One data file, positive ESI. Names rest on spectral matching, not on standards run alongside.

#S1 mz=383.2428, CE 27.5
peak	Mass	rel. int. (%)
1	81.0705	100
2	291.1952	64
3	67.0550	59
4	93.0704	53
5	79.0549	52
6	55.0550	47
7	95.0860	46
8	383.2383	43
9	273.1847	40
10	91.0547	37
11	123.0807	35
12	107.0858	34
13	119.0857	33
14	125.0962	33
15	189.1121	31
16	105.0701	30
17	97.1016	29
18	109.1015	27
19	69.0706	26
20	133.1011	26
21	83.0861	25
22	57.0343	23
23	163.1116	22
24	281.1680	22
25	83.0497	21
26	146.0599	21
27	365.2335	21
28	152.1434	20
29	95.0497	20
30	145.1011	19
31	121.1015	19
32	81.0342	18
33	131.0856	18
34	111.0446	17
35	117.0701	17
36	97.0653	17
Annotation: Ion formula C21H35O6+; adduct and structure open. Confidence 1.00.
Peaks:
365.2335: C21H33O5+
291.1952: C18H27O3+
273.1847: C18H25O2+
189.1121: C9H17O4+
163.1116: C11H15O+
145.1011: C11H13+
133.1011: C10H13+
131.0856: C10H11+
125.0962: C8H13O+
123.0807: C8H11O+
121.1015: C9H13+
119.0857: C9H11+
117.0701: C9H9+
111.0446: C6H7O2+
109.1015: C8H13+
107.0858: C8H11+
105.0701: C8H9+
97.1016: C7H13+
97.0653: C6H9O+
95.0860: C7H11+
95.0497: C6H7O+
93.0704: C7H9+
91.0547: C7H7+
83.0861: C6H11+
83.0497: C5H7O+
81.0705: C6H9+
81.0342: C5H5O+
79.0549: C6H7+
69.0706: C5H9+
67.0550: C5H7+
57.0343: C3H5O+
55.0550: C4H7+

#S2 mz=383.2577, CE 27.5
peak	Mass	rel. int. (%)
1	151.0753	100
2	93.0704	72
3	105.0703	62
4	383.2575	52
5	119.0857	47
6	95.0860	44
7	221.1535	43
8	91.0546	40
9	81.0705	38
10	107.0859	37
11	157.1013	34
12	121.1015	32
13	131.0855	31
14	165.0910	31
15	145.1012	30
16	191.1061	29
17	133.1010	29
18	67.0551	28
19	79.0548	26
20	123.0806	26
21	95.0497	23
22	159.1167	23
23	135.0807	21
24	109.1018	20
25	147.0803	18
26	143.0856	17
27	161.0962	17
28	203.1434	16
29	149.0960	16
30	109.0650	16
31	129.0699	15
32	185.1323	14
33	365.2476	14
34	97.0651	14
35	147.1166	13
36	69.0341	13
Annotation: C25H35O3+; most likely C25H34O3 as [M+H]+. No structure assigned. Class: Prenol lipids. Confidence 0.74.
Peaks:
383.2575: C25H35O3+ precursor
365.2476: C25H33O2+
221.1535: C14H21O2+
203.1434: C14H19O+
191.1061: C12H15O2+
185.1323: C14H17+
165.0910: C10H13O2+
161.0962: C11H13O+
159.1167: C12H15+
157.1013: C12H13+
151.0753: C9H11O2+
149.0960: C10H13O+
147.1166: C11H15+
147.0803: C10H11O+
145.1012: C11H13+
143.0856: C11H11+
135.0807: C9H11O+
133.1010: C10H13+
131.0855: C10H11+
129.0699: C10H9+
123.0806: C8H11O+
121.1015: C9H13+
119.0857: C9H11+
109.1018: C8H13+
109.0650: C7H9O+
107.0859: C8H11+
105.0703: C8H9+
97.0651: C6H9O+
95.0860: C7H11+
95.0497: C6H7O+
93.0704: C7H9+
91.0546: C7H7+
81.0705: C6H9+
79.0548: C6H7+
69.0341: C4H5O+
67.0551: C5H7+
Structure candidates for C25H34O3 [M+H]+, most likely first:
5,6-epoxy-3-hydroxy-5,6-dihydro-12'-apo-beta-caroten-12'-al, CC(C=O)=CC=CC=C(C)C=CC=C(C)C=CC12OC1(C)CC(O)CC2(C)C, p=25%
CC(C=O)=CC=CC=C(C)C=CC=C(C)C=C=C1C(C)(C)CC(O)CC1(C)O, p=4%
CC(C=CC=C(C)C=CC1=C(C)C(=O)C(O)CC1(C)C)=CC=CC=C(C)CO (in silico), p=3%
not listed, p=68%

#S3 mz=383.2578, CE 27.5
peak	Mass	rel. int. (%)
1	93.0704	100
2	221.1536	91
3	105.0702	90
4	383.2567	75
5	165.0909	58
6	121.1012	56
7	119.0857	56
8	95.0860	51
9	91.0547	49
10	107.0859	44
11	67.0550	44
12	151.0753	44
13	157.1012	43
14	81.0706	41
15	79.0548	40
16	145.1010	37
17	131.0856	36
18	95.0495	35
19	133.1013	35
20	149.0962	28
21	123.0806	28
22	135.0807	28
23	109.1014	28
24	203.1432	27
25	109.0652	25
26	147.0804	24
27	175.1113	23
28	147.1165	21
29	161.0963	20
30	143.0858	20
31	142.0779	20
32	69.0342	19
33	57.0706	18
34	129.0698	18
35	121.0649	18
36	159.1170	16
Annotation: C25H35O3+; most likely C25H34O3 as [M+H]+. No structure assigned. Class: Prenol lipids. Confidence 0.74.
Peaks:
383.2567: C25H35O3+ precursor
221.1536: C14H21O2+
203.1432: C14H19O+
175.1113: C12H15O+
165.0909: C10H13O2+
161.0963: C11H13O+
159.1170: C12H15+
157.1012: C12H13+
151.0753: C9H11O2+
149.0962: C10H13O+
147.1165: C11H15+
147.0804: C10H11O+
145.1010: C11H13+
143.0858: C11H11+
142.0779: C11H10+•
135.0807: C9H11O+
133.1013: C10H13+
131.0856: C10H11+
129.0698: C10H9+
123.0806: C8H11O+
121.1012: C9H13+
121.0649: C8H9O+
119.0857: C9H11+
109.1014: C8H13+
109.0652: C7H9O+
107.0859: C8H11+
105.0702: C8H9+
95.0860: C7H11+
95.0495: C6H7O+
93.0704: C7H9+
91.0547: C7H7+
81.0706: C6H9+
79.0548: C6H7+
69.0342: C4H5O+
67.0550: C5H7+
57.0706: C4H9+
Structure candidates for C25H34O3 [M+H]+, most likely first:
5,6-epoxy-3-hydroxy-5,6-dihydro-12'-apo-beta-caroten-12'-al, CC(C=O)=CC=CC=C(C)C=CC=C(C)C=CC12OC1(C)CC(O)CC2(C)C, p=25%
CC(C=O)=CC=CC=C(C)C=CC=C(C)C=C=C1C(C)(C)CC(O)CC1(C)O, p=4%
CC(C=CC=C(C)C=CC1=C(C)C(=O)C(O)CC1(C)C)=CC=CC=C(C)CO (in silico), p=3%
not listed, p=68%

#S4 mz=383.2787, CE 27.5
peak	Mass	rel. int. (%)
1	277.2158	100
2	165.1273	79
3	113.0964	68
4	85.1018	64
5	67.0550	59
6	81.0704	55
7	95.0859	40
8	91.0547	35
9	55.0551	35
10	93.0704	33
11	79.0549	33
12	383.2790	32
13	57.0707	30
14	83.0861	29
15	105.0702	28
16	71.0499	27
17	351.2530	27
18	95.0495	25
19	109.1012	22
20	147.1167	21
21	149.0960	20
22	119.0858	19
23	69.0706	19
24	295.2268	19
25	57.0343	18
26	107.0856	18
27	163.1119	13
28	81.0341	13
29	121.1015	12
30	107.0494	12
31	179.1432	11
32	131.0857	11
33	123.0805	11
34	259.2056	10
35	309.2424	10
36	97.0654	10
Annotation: Ion formula C22H39O5+; adduct and structure open. Confidence 0.97.
Peaks:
383.2790: C22H39O5+ precursor
351.2530: C21H35O4+
309.2424: C19H33O3+
295.2268: C18H31O3+
277.2158: C18H29O2+
179.1432: C12H19O+
165.1273: C11H17O+
163.1119: C11H15O+
149.0960: C10H13O+
147.1167: C11H15+
131.0857: C10H11+
123.0805: C8H11O+
121.1015: C9H13+
119.0858: C9H11+
113.0964: C7H13O+
109.1012: C8H13+
107.0856: C8H11+
107.0494: C7H7O+
105.0702: C8H9+
97.0654: C6H9O+
95.0859: C7H11+
95.0495: C6H7O+
93.0704: C7H9+
91.0547: C7H7+
85.1018: C6H13+
83.0861: C6H11+
81.0704: C6H9+
81.0341: C5H5O+
79.0549: C6H7+
71.0499: C4H7O+
69.0706: C5H9+
67.0550: C5H7+
57.0707: C4H9+
57.0343: C3H5O+
55.0551: C4H7+

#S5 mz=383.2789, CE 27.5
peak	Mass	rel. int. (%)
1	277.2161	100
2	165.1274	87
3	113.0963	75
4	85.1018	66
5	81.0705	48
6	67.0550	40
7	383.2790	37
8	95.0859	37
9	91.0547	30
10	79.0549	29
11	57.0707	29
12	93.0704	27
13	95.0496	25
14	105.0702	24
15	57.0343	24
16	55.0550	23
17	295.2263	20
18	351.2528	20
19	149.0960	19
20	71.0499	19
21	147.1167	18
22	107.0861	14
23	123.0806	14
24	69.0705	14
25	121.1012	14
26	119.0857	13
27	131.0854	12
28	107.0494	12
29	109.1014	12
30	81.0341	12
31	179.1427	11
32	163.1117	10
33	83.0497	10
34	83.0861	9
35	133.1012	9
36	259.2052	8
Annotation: Ion formula C22H39O5+; adduct and structure open. Confidence 0.99.
Peaks:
383.2790: C22H39O5+ precursor
351.2528: C21H35O4+
277.2161: C18H29O2+
179.1427: C12H19O+
165.1274: C11H17O+
163.1117: C11H15O+
149.0960: C10H13O+
147.1167: C11H15+
133.1012: C10H13+
131.0854: C10H11+
123.0806: C8H11O+
121.1012: C9H13+
119.0857: C9H11+
113.0963: C7H13O+
109.1014: C8H13+
107.0861: C8H11+
107.0494: C7H7O+
105.0702: C8H9+
95.0859: C7H11+
95.0496: C6H7O+
93.0704: C7H9+
91.0547: C7H7+
85.1018: C6H13+
83.0861: C6H11+
83.0497: C5H7O+
81.0705: C6H9+
81.0341: C5H5O+
79.0549: C6H7+
71.0499: C4H7O+
69.0705: C5H9+
67.0550: C5H7+
57.0707: C4H9+
57.0343: C3H5O+
55.0550: C4H7+

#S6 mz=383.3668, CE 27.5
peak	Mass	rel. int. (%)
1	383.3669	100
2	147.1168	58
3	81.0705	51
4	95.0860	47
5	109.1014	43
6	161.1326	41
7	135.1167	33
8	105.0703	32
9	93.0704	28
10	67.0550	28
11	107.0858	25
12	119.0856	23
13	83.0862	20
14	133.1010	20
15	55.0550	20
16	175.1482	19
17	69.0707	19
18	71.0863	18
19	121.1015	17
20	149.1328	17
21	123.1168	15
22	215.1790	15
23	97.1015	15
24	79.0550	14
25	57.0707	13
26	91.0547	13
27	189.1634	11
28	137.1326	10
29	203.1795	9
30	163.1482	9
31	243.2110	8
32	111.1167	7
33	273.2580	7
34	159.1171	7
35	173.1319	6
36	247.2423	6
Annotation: Ion formula C28H47+; adduct and structure open. Confidence 1.00.
Peaks:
383.3669: C28H47+ precursor
273.2580: C20H33+
247.2423: C18H31+
243.2110: C18H27+
215.1790: C16H23+
203.1795: C15H23+
189.1634: C14H21+
175.1482: C13H19+
173.1319: C13H17+
163.1482: C12H19+
161.1326: C12H17+
159.1171: C12H15+
149.1328: C11H17+
147.1168: C11H15+
137.1326: C10H17+
135.1167: C10H15+
133.1010: C10H13+
123.1168: C9H15+
121.1015: C9H13+
119.0856: C9H11+
111.1167: C8H15+
109.1014: C8H13+
107.0858: C8H11+
105.0703: C8H9+
97.1015: C7H13+
95.0860: C7H11+
93.0704: C7H9+
91.0547: C7H7+
83.0862: C6H11+
81.0705: C6H9+
79.0550: C6H7+
71.0863: C5H11+
69.0707: C5H9+
67.0550: C5H7+
57.0707: C4H9+
55.0550: C4H7+
Structure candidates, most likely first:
Campesterol, CC(C)C(C)CCC(C)C1CCC2C3CC=C4CC(O)CCC4(C)C3CCC12C as [M+H-H2O]+, p=26%
6alpha-hydroxycampestanol, CC(C)C(C)CCC(C)C1CCC2C3CC(O)C4CC(O)CCC4(C)C3CCC12C as [M+H-2H2O]+, p=4%
not listed, p=70%

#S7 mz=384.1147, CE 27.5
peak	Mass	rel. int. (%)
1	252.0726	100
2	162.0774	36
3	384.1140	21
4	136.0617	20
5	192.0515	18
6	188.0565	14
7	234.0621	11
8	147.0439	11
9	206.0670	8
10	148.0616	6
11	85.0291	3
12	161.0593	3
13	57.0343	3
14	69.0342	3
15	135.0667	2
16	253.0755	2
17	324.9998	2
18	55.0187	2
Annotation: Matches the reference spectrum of S-N6-succinyladenosine. Formula C14H17N5O8, ion [M+H]+, structure O=C(O)CC(Nc1ncnc2c1ncn2C1OC(CO)C(O)C1O)C(=O)O. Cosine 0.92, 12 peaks.
Peaks:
384.1140: C14H18N5O8+ precursor
252.0726: C9H10N5O4+ from *n1cnc2c(NC(CC(=O)O)C(=O)O)ncnc21
135.0667: C6H7N4+
85.0291: C4H5O2+

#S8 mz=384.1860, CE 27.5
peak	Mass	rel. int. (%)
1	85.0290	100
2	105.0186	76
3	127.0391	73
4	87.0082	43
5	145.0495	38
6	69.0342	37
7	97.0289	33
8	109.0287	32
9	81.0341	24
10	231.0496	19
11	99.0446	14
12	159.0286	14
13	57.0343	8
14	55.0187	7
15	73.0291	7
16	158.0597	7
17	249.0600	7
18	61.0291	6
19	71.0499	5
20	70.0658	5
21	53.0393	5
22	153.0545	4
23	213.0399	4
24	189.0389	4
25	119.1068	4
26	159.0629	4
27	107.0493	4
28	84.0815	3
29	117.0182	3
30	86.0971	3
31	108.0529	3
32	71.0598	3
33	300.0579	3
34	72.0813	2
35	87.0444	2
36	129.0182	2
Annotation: C15H30NO10+; most likely C15H26O10 as [M+NH4]+. No structure assigned. Confidence 0.98.
Peaks:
189.0389: C7H9O6+
159.0286: C6H7O5+
158.0597: C10H8NO+
153.0545: C8H9O3+
145.0495: C6H9O4+
127.0391: C6H7O3+
109.0287: C6H5O2+
105.0186: C3H5O4+
99.0446: C5H7O2+
97.0289: C5H5O2+
87.0082: C3H3O3+
85.0290: C4H5O2+
81.0341: C5H5O+
73.0291: C3H5O2+
71.0499: C4H7O+
69.0342: C4H5O+
61.0291: C2H5O2+
57.0343: C3H5O+
55.0187: C3H3O+
53.0393: C4H5+
Structure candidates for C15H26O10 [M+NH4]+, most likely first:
CCCCOCCOC1OC(COC(=O)CC(=O)O)C(O)C(O)C1O (in silico), p=19%
not listed, p=81%

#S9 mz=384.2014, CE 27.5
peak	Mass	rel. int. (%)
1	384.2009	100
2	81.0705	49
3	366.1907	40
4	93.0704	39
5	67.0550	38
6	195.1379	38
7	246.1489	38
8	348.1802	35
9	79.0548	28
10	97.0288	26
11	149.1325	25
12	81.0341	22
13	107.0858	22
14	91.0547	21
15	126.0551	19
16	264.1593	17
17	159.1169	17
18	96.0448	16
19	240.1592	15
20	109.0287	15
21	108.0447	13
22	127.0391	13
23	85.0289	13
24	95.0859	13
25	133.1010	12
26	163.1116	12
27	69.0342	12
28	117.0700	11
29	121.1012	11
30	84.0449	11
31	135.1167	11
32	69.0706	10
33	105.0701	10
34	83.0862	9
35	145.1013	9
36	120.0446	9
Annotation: Ion formula C19H30NO7+; adduct and structure open. Confidence 0.99.
Peaks:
384.2009: C19H30NO7+ precursor
348.1802: C19H26NO5+
264.1593: C15H22NO3+
246.1489: C15H20NO2+
240.1592: C13H22NO3+
195.1379: C12H19O2+
163.1116: C11H15O+
159.1169: C12H15+
149.1325: C11H17+
145.1013: C11H13+
135.1167: C10H15+
133.1010: C10H13+
127.0391: C6H7O3+
126.0551: C6H8NO2+
121.1012: C9H13+
120.0446: C7H6NO+
117.0700: C9H9+
109.0287: C6H5O2+
108.0447: C6H6NO+
107.0858: C8H11+
105.0701: C8H9+
97.0288: C5H5O2+
96.0448: C5H6NO+
95.0859: C7H11+
93.0704: C7H9+
91.0547: C7H7+
85.0289: C4H5O2+
84.0449: C4H6NO+
83.0862: C6H11+
81.0705: C6H9+
81.0341: C5H5O+
79.0548: C6H7+
69.0706: C5H9+
69.0342: C4H5O+
67.0550: C5H7+

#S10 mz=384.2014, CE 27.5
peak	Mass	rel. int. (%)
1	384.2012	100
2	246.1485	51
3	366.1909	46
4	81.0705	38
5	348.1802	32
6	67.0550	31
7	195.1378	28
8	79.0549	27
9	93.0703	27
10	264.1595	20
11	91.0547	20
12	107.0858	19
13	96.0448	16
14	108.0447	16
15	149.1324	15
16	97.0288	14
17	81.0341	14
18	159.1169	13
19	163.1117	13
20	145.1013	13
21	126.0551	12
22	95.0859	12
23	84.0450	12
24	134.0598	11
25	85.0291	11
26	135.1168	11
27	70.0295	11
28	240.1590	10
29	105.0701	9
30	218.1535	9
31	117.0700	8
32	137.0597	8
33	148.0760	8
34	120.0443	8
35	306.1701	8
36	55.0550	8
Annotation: Ion formula C19H30NO7+; adduct and structure open. Confidence 0.99.
Peaks:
384.2012: C19H30NO7+ precursor
366.1909: C19H28NO6+
306.1701: C17H24NO4+
264.1595: C15H22NO3+
246.1485: C15H20NO2+
240.1590: C13H22NO3+
218.1535: C14H20NO+
195.1378: C12H19O2+
163.1117: C11H15O+
159.1169: C12H15+
149.1324: C11H17+
148.0760: C9H10NO+
145.1013: C11H13+
137.0597: C8H9O2+
135.1168: C10H15+
134.0598: C8H8NO+
126.0551: C6H8NO2+
120.0443: C7H6NO+
117.0700: C9H9+
108.0447: C6H6NO+
107.0858: C8H11+
105.0701: C8H9+
97.0288: C5H5O2+
96.0448: C5H6NO+
95.0859: C7H11+
93.0703: C7H9+
91.0547: C7H7+
85.0291: C4H5O2+
84.0450: C4H6NO+
81.0705: C6H9+
81.0341: C5H5O+
79.0549: C6H7+
70.0295: C3H4NO+
67.0550: C5H7+
55.0550: C4H7+

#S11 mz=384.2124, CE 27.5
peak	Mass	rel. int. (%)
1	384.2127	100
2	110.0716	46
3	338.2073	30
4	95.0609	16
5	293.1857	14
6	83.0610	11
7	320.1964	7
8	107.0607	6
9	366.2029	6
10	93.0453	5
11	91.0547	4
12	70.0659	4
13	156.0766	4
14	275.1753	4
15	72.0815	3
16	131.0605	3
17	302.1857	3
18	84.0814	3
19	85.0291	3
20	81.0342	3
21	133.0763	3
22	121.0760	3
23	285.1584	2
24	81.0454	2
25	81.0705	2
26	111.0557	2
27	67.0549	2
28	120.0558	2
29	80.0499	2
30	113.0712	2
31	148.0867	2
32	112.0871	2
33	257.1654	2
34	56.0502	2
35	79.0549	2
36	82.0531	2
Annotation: C18H30N3O6+; most likely C18H29N3O6 as [M+H]+. No structure assigned. Confidence 0.76.
Peaks:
384.2127: C18H30N3O6+ precursor
366.2029: C18H28N3O5+
338.2073: C17H28N3O4+
293.1857: C16H25N2O3+
275.1753: C16H23N2O2+
156.0766: C6H10N3O2+
133.0763: C8H9N2+
131.0605: C8H7N2+
121.0760: C7H9N2+
120.0558: C6H6N3+
111.0557: C5H7N2O+
110.0716: C5H8N3+
107.0607: C6H7N2+
95.0609: C5H7N2+
93.0453: C5H5N2+
91.0547: C7H7+
85.0291: C4H5O2+
84.0814: C5H10N+
83.0610: C4H7N2+
81.0705: C6H9+
81.0454: C4H5N2+
81.0342: C5H5O+
72.0815: C4H10N+
70.0659: C4H8N+
67.0549: C5H7+
Structure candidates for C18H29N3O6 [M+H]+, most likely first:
O=C(O)CCCCCCCCCC(O)C(=O)NC(Cc1cnc[nH]1)C(=O)O (in silico), p=12%
O=C(CCCCCCCC(=O)OCCCO)NC(Cc1c[nH]cn1)C(=O)O (in silico), p=3%
not listed, p=85%

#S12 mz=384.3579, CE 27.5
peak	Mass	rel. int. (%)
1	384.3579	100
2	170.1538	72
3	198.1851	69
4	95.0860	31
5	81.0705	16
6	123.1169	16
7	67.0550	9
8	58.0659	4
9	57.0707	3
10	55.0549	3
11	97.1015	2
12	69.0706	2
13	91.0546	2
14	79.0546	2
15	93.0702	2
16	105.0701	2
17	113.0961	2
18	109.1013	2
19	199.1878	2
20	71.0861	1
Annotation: C22H46N3O2+ fits the precursor and fragments; [M+H]+ of C22H45N3O2. Structure not assigned.
Peaks:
384.3579: C22H46N3O2+ precursor
198.1851: C12H24NO+
170.1538: C10H20NO+
123.1169: C9H15+
95.0860: C7H11+
81.0705: C6H9+
67.0550: C5H7+
58.0659: C3H8N+

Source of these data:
Source given for the study: Passiflora edulis
Mass spectrometer: Q Exactive
Project: Reference metabolome of Passiflora edulis, several tissues, redundant spectra removed
